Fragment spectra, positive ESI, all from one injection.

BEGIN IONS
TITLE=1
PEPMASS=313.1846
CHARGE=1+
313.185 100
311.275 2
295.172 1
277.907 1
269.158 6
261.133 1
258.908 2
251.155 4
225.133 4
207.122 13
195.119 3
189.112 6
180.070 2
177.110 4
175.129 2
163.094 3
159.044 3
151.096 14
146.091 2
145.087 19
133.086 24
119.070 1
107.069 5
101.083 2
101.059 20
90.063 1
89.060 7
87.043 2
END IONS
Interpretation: Ion C13H29O8+, likely [M+H]+ of C13H28O8; structure open. Class: Glycerolipids. Confidence 0.98. Retention 120 s.
Candidates for C13H28O8 [M+H]+, with the chance of each: 0.10 OCCOCCOCCOCC(O)COCCOCCO (in silico); 0.06 pentaerythritol ethoxylate (3/4 EO/OH), OCCOCC(COCCO)(COCCO)COCCO; 0.03 OCCOCCOCCOCCOCC(O)COCCO (in silico); 0.81 other
Peaks: m/z 313.185 C13H29O8+ precursor; m/z 269.158 C11H25O7+ (C2H4O lost); m/z 261.133 C12H21O6+ (CH8O2 lost); m/z 225.133 C9H21O6+ (C4H8O2 lost); m/z 207.122 C9H19O5+ (C4H10O3 lost); m/z 151.096 C6H15O4+ (C7H14O4 lost); m/z 145.087 C7H13O3+ (C6H16O5 lost); m/z 133.086 C6H13O3+ (C7H16O5 lost); m/z 119.070 C5H11O3+ (C8H18O5 lost); m/z 107.069 C4H11O3+; m/z 101.059 C5H9O2+; m/z 89.060 C4H9O2+; m/z 87.043 C4H7O2+

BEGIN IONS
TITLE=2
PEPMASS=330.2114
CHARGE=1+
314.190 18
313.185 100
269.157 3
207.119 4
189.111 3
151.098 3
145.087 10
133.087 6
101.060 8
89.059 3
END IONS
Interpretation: Composition C13H32NO8+; not identified further. Another ion of the same compound would help confirm this. Confidence 0.96. Retention 120 s.
Peaks: m/z 313.185 C13H29O8+ (NH3 lost); m/z 145.087 C7H13O3+ (C6H19NO5 lost); m/z 133.087 C6H13O3+ (C7H19NO5 lost); m/z 101.060 C5H9O2+

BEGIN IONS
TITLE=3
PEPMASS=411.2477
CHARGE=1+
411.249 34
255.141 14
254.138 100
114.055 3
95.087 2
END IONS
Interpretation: Ion C21H35N2O6+, likely [M+H]+ of C21H34N2O6; structure open. Class: Carboxylic acids and derivatives. Confidence 0.98. Retention 179 s.
Candidates for C21H34N2O6 [M+H]+, with the chance of each: 0.15 O=C(CCCC(=O)NCC1CCC(C(=O)O)CC1)NCC1CCC(C(=O)O)CC1 (in silico); 0.85 other
Peaks: m/z 411.249 C21H35N2O6+ precursor; m/z 254.138 C13H20NO4+ (C8H15NO2 lost)

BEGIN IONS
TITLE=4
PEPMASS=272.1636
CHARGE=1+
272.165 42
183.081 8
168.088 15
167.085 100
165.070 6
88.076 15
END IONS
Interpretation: Best structure, with high confidence: Diphenhydramine-N-oxide, C[N+](C)([O-])CCOC(c1ccccc1)c1ccccc1 (C17H21NO2, [M+H]+). Class: Benzene and substituted derivatives. Confidence 0.93. Retention 224 s.
Candidates for C17H21NO2 [M+H]+, with the chance of each: 0.93 Diphenhydramine-N-oxide, C[N+](C)([O-])CCOC(c1ccccc1)c1ccccc1; 0.07 other
Peaks: m/z 272.165 C17H22NO2+ precursor; m/z 183.081 C13H11O+ (C4H11NO lost); m/z 167.085 C13H11+ (C4H11NO2 lost); m/z 88.076 C4H10NO+ (C13H12O lost)

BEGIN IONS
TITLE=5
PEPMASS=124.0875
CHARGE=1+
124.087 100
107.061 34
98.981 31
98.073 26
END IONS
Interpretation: Ion C6H10N3+, likely [M+H]+ of C6H9N3; structure open. Confidence 0.92. Retention 404 s.
Candidates for C6H9N3 [M+H]+, with the chance of each: 0.30 benzene-1,3,5-triamine, Nc1cc(N)cc(N)c1; 0.17 benzene-1,2,4-triamine, Nc1ccc(N)c(N)c1; 0.04 1,2,3,4-tetrahydrocyclopenta[c]pyrazol-4-amine, NC1C=CC2=C1CNN2; 0.49 other
Peaks: m/z 124.087 C6H10N3+ precursor; m/z 107.061 C6H7N2+ (NH3 lost); m/z 98.073 C4H8N3+ (C2H2 lost)

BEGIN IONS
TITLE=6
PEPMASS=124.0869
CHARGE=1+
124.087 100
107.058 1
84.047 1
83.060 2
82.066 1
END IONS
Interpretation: Composition C6H10N3+; not identified further. Class: Diazines. Confidence 1.00. Retention 515 s.
Peaks: m/z 124.087 C6H10N3+ precursor; m/z 83.060 C4H7N2+ (C2H3N lost); m/z 82.066 C5H8N+ (CH2N2 lost)

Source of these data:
Source: Homo sapiens
MS platform: maXis
Material: facial skin swab
Method: C18 reverse phase, ESI positive, maXis
Extract: ethanol-water 1:1
Clinical group: healthy
Title: Shiseido skin samples
